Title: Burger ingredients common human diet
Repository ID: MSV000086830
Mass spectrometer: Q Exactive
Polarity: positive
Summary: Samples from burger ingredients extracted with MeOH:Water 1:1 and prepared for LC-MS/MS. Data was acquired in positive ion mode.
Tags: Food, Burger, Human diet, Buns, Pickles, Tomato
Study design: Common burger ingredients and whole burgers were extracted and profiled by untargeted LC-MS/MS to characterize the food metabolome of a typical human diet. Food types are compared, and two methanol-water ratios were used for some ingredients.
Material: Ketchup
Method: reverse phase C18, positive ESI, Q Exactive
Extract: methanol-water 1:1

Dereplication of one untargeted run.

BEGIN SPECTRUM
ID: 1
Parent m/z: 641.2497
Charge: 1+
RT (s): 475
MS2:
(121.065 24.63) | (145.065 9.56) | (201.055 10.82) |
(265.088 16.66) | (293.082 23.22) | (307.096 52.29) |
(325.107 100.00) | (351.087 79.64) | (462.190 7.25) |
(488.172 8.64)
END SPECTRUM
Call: C36H37N2O9+; most likely C36H36N2O9 as [M+H]+. No structure assigned. Class: 2-arylbenzofuran flavonoids.
Candidates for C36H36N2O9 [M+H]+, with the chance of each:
- COc1cc(C2Oc3c(OC)cc(C=CC(=O)NCC(O)c4ccc(O)cc4)cc3C2C(=O)NCCc2ccc(O)cc2)ccc1O (in silico): 0.06
- COc1cc(C2Oc3c(OC)cc(C=CC(=O)NCCc4ccc(O)cc4)cc3C2C(=O)NCC(O)c2ccc(O)cc2)ccc1O (in silico): 0.06
- something else: 0.88
Assigned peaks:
- 488.172 = C28H26NO7+
- 351.087 = C20H15O6+
- 325.107 = C19H17O5+
- 307.096 = C19H15O4+
- 293.082 = C18H13O4+
- 201.055 = C12H9O3+
- 145.065 = C10H9O+
- 121.065 = C8H9O+

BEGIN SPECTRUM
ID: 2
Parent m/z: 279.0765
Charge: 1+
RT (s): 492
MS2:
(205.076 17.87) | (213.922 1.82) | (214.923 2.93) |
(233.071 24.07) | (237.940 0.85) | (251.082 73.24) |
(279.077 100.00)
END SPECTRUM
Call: C16H11N2O3+; most likely C16H10N2O3 as [M+H]+. No structure assigned.
Candidates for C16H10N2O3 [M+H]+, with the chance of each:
- 1-(furan-3-yl)-9H-pyrido[3,4-b]indole-3-carboxylic acid, O=C(O)c1cc2c([nH]c3ccccc32)c(-c2ccoc2)n1: 0.24
- Dehydroxymethylflazine, O=C(O)c1cc2c([nH]c3ccccc32)c(-c2ccco2)n1: 0.23
- O=C(O)C(=O)c1c[nH]c2c1ccc1c3ccccc3[nH]c12: 0.04
- 11-oxo-5,10-dihydroindolo[3,2-b]quinoline-9-carboxylic acid, O=C(O)c1cccc2c1[nH]c1c(=O)c3ccccc3[nH]c12: 0.03
- something else: 0.46
Assigned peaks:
- 279.077 = precursor
- 251.082 = C15H11N2O2+ (CO lost)
- 233.071 = C15H9N2O+ (CH2O2 lost)
- 205.076 = C14H9N2+ (C2H2O3 lost)

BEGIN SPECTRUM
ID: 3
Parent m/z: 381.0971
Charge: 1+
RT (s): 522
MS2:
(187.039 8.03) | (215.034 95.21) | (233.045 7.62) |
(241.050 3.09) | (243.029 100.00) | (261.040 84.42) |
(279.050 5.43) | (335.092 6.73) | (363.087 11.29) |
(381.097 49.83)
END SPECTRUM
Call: Ion formula C21H17O7+; adduct and structure open.
Assigned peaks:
- 381.097 = precursor
- 363.087 = C21H15O6+ (H2O lost)
- 335.092 = C20H15O5+ (CH2O2 lost)
- 279.050 = C13H11O7+
- 261.040 = C13H9O6+
- 243.029 = C13H7O5+
- 233.045 = C12H9O5+
- 215.034 = C12H7O4+
- 187.039 = C11H7O3+

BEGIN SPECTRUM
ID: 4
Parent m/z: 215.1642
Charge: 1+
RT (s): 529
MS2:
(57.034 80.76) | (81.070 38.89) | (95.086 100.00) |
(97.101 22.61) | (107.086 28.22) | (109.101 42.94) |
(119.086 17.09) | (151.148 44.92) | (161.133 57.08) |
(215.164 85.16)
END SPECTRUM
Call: C12H23O3+; most likely C12H22O3 as [M+H]+. No structure assigned.
Assigned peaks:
- 215.164 = precursor
- 161.133 = C12H17+ (3 H2O lost)
- 151.148 = C11H19+ (CH2O2 + H2O lost)
- 119.086 = C9H11+ (C3H12O3 lost)
- 109.101 = C8H13+
- 107.086 = C8H11+
- 97.101 = C7H13+
- 95.086 = C7H11+
- 81.070 = C6H9+
- 57.034 = C3H5O+

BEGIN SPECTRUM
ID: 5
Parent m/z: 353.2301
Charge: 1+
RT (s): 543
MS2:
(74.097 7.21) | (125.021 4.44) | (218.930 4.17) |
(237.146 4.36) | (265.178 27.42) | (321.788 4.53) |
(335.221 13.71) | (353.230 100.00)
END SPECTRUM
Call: C18H34NaO5+; most likely C18H34O5 as [M+Na]+. No structure assigned.
Assigned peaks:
- 353.230 = precursor
- 335.221 = C18H32NaO4+ (H2O lost)
- 265.178 = C14H26NaO3+ (C4H8O2 lost)
- 237.146 = C12H22NaO3+
- 125.021 = C4H6NaO3+

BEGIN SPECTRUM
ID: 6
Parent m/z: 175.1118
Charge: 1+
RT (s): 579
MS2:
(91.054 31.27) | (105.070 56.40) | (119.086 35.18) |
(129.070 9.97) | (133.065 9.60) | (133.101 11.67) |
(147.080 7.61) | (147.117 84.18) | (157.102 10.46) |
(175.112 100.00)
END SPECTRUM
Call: Ion formula C12H15O+; adduct and structure open.
Assigned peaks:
- 175.112 = precursor
- 157.102 = C12H13+ (H2O lost)
- 147.117 = C11H15+ (CO lost)
- 147.080 = C10H11O+ (C2H4 lost)
- 133.101 = C10H13+ (C2H2O lost)
- 133.065 = C9H9O+ (C3H6 lost)
- 129.070 = C10H9+ (C2H6O lost)
- 119.086 = C9H11+ (C3H4O lost)
- 105.070 = C8H9+ (C4H6O lost)
- 91.054 = C7H7+ (C5H8O lost)

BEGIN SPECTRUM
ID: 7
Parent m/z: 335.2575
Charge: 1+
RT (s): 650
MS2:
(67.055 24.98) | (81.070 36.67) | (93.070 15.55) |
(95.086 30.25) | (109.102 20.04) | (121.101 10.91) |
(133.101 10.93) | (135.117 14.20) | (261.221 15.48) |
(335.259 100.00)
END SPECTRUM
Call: Ion formula C21H35O3+; adduct and structure open.
Assigned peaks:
- 335.259 = precursor
- 261.221 = C18H29O+ (C3H6O2 lost)
- 135.117 = C10H15+
- 133.101 = C10H13+
- 121.101 = C9H13+
- 109.102 = C8H13+
- 95.086 = C7H11+
- 93.070 = C7H9+
- 81.070 = C6H9+
- 67.055 = C5H7+

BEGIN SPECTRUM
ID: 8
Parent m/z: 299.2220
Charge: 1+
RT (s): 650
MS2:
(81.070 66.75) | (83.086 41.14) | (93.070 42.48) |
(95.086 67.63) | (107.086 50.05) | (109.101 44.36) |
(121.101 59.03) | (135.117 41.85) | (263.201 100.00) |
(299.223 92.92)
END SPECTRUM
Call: Ion formula C17H31O4+; adduct and structure open.
Assigned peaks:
- 299.223 = precursor
- 263.201 = C17H27O2+ (2 H2O lost)
- 135.117 = C10H15+
- 121.101 = C9H13+
- 109.101 = C8H13+
- 107.086 = C8H11+
- 95.086 = C7H11+
- 93.070 = C7H9+
- 83.086 = C6H11+
- 81.070 = C6H9+

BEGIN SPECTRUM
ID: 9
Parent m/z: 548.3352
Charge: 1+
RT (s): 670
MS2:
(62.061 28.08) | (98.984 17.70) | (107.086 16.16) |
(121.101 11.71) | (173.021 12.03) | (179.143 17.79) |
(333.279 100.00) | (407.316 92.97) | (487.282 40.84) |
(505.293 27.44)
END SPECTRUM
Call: Ion formula C27H51NO8P+; adduct and structure open. Class: Glycerophospholipids.
Assigned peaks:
- 505.293 = C25H46O8P+ (C2H5N lost)
- 487.282 = C25H44O7P+ (C2H7NO lost)
- 407.316 = C25H43O4+
- 333.279 = C22H37O2+
- 179.143 = C12H19O+
- 173.021 = C3H10O6P+
- 121.101 = C9H13+
- 107.086 = C8H11+
- 98.984 = H4O4P+
- 62.061 = C2H8NO+

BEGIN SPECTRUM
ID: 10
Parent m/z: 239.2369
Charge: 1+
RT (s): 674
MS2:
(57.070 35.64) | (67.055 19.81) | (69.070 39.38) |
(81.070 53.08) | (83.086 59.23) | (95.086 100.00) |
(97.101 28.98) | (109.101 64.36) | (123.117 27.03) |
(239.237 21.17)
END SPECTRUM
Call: Ion formula C16H31O+; adduct and structure open.
Assigned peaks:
- 239.237 = precursor
- 123.117 = C9H15+
- 109.101 = C8H13+
- 97.101 = C7H13+
- 95.086 = C7H11+
- 83.086 = C6H11+
- 81.070 = C6H9+
- 69.070 = C5H9+
- 67.055 = C5H7+
- 57.070 = C4H9+

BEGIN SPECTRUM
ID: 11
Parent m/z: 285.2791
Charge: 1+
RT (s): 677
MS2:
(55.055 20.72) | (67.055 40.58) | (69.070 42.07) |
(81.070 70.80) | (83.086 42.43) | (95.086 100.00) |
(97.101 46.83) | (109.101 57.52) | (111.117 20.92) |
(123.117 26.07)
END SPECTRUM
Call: Level 3: related to FA 22:1, with -C4H6 (-54.0470 Da). Ion C18H37O2+, neutral C18H36O2.
Assigned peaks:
- 123.117 = C9H15+
- 111.117 = C8H15+
- 109.101 = C8H13+
- 97.101 = C7H13+
- 95.086 = C7H11+
- 83.086 = C6H11+
- 81.070 = C6H9+
- 69.070 = C5H9+
- 67.055 = C5H7+
- 55.055 = C4H7+

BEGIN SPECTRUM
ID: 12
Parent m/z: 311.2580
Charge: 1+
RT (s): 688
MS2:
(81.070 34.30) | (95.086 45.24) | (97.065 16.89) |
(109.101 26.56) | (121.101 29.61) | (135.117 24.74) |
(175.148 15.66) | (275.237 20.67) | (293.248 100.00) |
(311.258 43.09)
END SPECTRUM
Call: Level 3: related to the [M+H-H2O]+ ion of 8-hydroxy-8-(3-octyloxiran-2-yl)octanoic acid, CCCCCCCCC1OC1C(O)CCCCCCC(=O)O, with +CH2 (+14.0157 Da). That gives C19H35O3+. Reads as one more CH2 (methylated form or homolog). The scaffold is a hypothesis.
Assigned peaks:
- 311.258 = precursor
- 293.248 = C19H33O2+ (H2O lost)
- 275.237 = C19H31O+ (2 H2O lost)
- 135.117 = C10H15+
- 121.101 = C9H13+
- 109.101 = C8H13+
- 97.065 = C6H9O+
- 95.086 = C7H11+
- 81.070 = C6H9+

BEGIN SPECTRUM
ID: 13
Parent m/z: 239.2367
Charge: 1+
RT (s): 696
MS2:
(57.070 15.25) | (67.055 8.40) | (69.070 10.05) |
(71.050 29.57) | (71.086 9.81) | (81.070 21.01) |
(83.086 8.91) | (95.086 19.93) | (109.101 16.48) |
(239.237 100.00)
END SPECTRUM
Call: Ion formula C16H31O+; adduct and structure open.
Assigned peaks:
- 239.237 = precursor
- 109.101 = C8H13+
- 95.086 = C7H11+
- 83.086 = C6H11+
- 81.070 = C6H9+
- 71.086 = C5H11+
- 71.050 = C4H7O+
- 69.070 = C5H9+
- 67.055 = C5H7+
- 57.070 = C4H9+

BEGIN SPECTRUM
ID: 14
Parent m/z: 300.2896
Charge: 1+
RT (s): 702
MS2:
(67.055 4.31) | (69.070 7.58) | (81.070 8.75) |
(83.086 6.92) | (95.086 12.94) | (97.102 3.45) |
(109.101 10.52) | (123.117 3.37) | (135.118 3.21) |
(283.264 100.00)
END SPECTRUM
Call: C18H38NO2+; most likely C18H34O2 as [M+NH4]+. No structure assigned.
Assigned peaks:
- 283.264 = C18H35O2+ (NH3 lost)
- 109.101 = C8H13+
- 95.086 = C7H11+
- 83.086 = C6H11+
- 81.070 = C6H9+
- 69.070 = C5H9+
- 67.055 = C5H7+

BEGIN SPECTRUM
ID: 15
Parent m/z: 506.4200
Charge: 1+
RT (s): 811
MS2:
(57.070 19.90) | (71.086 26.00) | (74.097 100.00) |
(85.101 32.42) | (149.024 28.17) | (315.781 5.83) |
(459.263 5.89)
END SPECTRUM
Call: Best ion formula, uncertain: C31H56NO4+.
Assigned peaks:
- 149.024 = C8H5O3+
- 85.101 = C6H13+
- 71.086 = C5H11+
- 57.070 = C4H9+
